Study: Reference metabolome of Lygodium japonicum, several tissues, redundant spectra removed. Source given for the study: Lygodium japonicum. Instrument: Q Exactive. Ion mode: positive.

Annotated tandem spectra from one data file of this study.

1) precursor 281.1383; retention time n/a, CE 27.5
  105.0703	100 C8H9+ (loss of C7H12O5)
  263.1277	89 C15H19O4+ (loss of H2O)
  179.0705	74 C10H11O3+ (loss of C5H10O2)
  133.1014	73 C10H13+ (loss of C5H8O5)
  91.0547	50 C7H7+ (loss of C8H14O5)
  133.0649	48 C9H9O+ (loss of C6H12O4)
  281.1413	44 precursor
  161.0601	43 C10H9O2+ (loss of C5H12O3)
  220.1332	41
  163.0392	40 C9H7O3+ (loss of C6H14O2)
  107.0859	35 C8H11+ (loss of C7H10O5)
  120.0447	33
  174.1281	33
  179.1064	33 C11H15O2+ (loss of C4H6O3)
  225.0758	31 C11H13O5+ (loss of C4H8)
  83.0498	31 C5H7O+ (loss of C10H14O4)
  81.0342	29 C5H5O+
  119.0492	28 C8H7O+ (loss of C7H14O4)
  79.0550	26 C6H7+
  109.0651	26 C7H9O+ (loss of C8H12O4)
  135.0806	26 C9H11O+ (loss of C6H10O4)
  67.0550	26 C5H7+
  125.0233	25 C6H5O3+ (loss of C9H16O2)
  161.0968	23 C11H13O+ (loss of C4H8O4)
  95.0497	23 C6H7O+ (loss of C9H14O4)
  207.0652	23 C11H11O4+ (loss of C4H10O)
  151.0752	22 C9H11O2+ (loss of C6H10O3)
  119.0858	22 C9H11+ (loss of C6H10O5)
Call: Best formula C15H20O5 as [M+H]+; not identified further.

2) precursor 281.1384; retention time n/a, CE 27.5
  107.0496	100 C7H7O+ (loss of C8H14O4)
  91.0548	74 C7H7+ (loss of C8H14O5)
  161.0962	52 C11H13O+ (loss of C4H8O4)
  100.1126	49
  105.0703	48 C8H9+ (loss of C7H12O5)
  67.0550	48 C5H7+
  119.0858	47 C9H11+ (loss of C6H10O5)
  79.0549	44 C6H7+
  281.1384	39 precursor
  105.0340	34 C7H5O+ (loss of C8H16O4)
  117.0701	32 C9H9+ (loss of C6H12O5)
  55.0551	30 C4H7+
  199.1804	29
  133.1012	28 C10H13+ (loss of C5H8O5)
  235.0870	25
  81.0705	24 C6H9+
  143.0856	24 C11H11+ (loss of C4H10O5)
  189.0910	24 C12H13O2+ (loss of C3H8O3)
  95.0497	23 C6H7O+ (loss of C9H14O4)
  57.0344	23 C3H5O+
  93.0705	21 C7H9+ (loss of C8H12O5)
  145.0648	18 C10H9O+ (loss of C5H12O4)
  171.0803	17 C12H11O+ (loss of C3H10O4)
  95.0861	16 C7H11+ (loss of C8H10O5)
  128.0622	16 C10H8+•
  147.0804	16 C10H11O+ (loss of C5H10O4)
  182.1542	15
  83.0498	15 C5H7O+ (loss of C10H14O4)
Call: Composition C15H21O5+; not identified further. Confidence 1.00.

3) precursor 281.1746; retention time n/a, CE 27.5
  79.0549	100 C6H7+
  67.0550	84 C5H7+
  91.0548	73 C7H7+ (loss of C9H18O4)
  93.0704	67 C7H9+ (loss of C9H16O4)
  81.0705	60 C6H9+
  105.0703	48 C8H9+ (loss of C8H16O4)
  95.0861	36 C7H11+ (loss of C9H14O4)
  147.1168	36 C11H15+ (loss of C5H10O4)
  55.0551	35 C4H7+
  83.0498	34 C5H7O+ (loss of C11H18O3)
  281.1743	32 precursor
  119.0857	27 C9H11+ (loss of C7H14O4)
  57.0344	27 C3H5O+
  171.1169	26 C13H15+ (loss of C3H10O4)
  107.0859	25 C8H11+ (loss of C8H14O4)
  95.0496	25 C6H7O+ (loss of C10H18O3)
  129.0701	18 C10H9+ (loss of C6H16O4)
  81.0342	15 C5H5O+
  69.0707	15 C5H9+
  161.1327	12 C12H17+ (loss of C4H8O4)
  207.1382	12 C13H19O2+ (loss of C3H6O2)
  133.1012	12 C10H13+ (loss of C6H12O4)
  117.0701	10 C9H9+ (loss of C7H16O4)
  143.0858	9 C11H11+ (loss of C5H14O4)
  123.0803	9 C8H11O+ (loss of C8H14O3)
  145.1013	9 C11H13+ (loss of C5H12O4)
  53.0395	8 C4H5+
  189.1273	8 C13H17O+ (loss of C3H8O3)
Call: Composition C16H25O4+; not identified further. Confidence 1.00.
